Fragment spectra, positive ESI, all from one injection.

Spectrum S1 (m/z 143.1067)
143.1085 100 C8H15O2+ precursor
125.0966 48 C8H13O+
107.0891 12
126.0807 11
107.9423 11
ID: Likely formula C8H14O2 ([M+H]+, ion C8H15O2+). Retention time: 77 s.
Structure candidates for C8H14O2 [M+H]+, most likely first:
gamma-Octanolactone, CCCCC1CCC(=O)O1 0.32
2,2,4,4-tetramethyloxolan-3-one, CC1(C)COC(C)(C)C1=O 0.08
2-methyl-5-propyl-3H-furan-2-ol, CCCC1=CCC(C)(O)O1 0.06
something else 0.54

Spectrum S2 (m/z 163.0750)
163.0754 100 C10H11O2+ precursor
105.0349 33 C7H5O+
105.0110 5
ID: The ion is C10H11O2+. Retention time: 91 s.
Structure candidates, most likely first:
Benzoylacetone, CC(=O)CC(=O)c1ccccc1 as [M+H]+ 0.23
Allyl benzoate, C=CCOC(=O)c1ccccc1 as [M+H]+ 0.10
3-hydroxypropyl benzoate, O=C(OCCCO)c1ccccc1 as [M+H-H2O]+ 0.09
something else 0.58

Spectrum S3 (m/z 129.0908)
129.0919 100 C7H13O2+ precursor
111.0793 52 C7H11O+
83.0858 12 C6H11+
112.0849 8
112.1424 3
ID: Likely formula C7H12O2 ([M+H]+, ion C7H13O2+). Retention time: 129 s.
Structure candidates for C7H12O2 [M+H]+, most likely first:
5-propyloxolan-2-one, CCCC1CCC(=O)O1 0.15
3-Methyl-2-hexenoic acid, CCCC(C)=CC(=O)O 0.03
CC1CCC(=O)OC1C 0.03
something else 0.79

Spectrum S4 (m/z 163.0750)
163.0774 100 C10H11O2+ precursor
105.0326 85 C7H5O+
103.0500 21
122.0169 18
107.0652 12
135.9922 11
146.1034 11
ID: Likely formula C10H10O2 ([M+H]+, ion C10H11O2+). Retention time: 213 s.
Structure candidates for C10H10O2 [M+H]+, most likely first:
Benzoylacetone, CC(=O)CC(=O)c1ccccc1 0.41
[6-(2-methoxyethenyl)cyclohexa-2,4-dien-1-ylidene]methanone, COC=CC1C=CC=CC1=C=O 0.12
Allyl benzoate, C=CCOC(=O)c1ccccc1 0.09
something else 0.38

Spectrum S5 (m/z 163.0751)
163.0757 100 C10H11O2+ precursor
105.0335 40 C7H5O+
106.0370 4
ID: The ion is C10H11O2+. May be an in-source fragment. Retention time: 241 s.

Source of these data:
Sample origin: Homo sapiens
Instrument: maXis
Extract: 80% methanol
Material: skin swab
Method: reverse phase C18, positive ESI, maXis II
Clinical group: deceased
Treatment: decomposition of donor body outdoors
Project: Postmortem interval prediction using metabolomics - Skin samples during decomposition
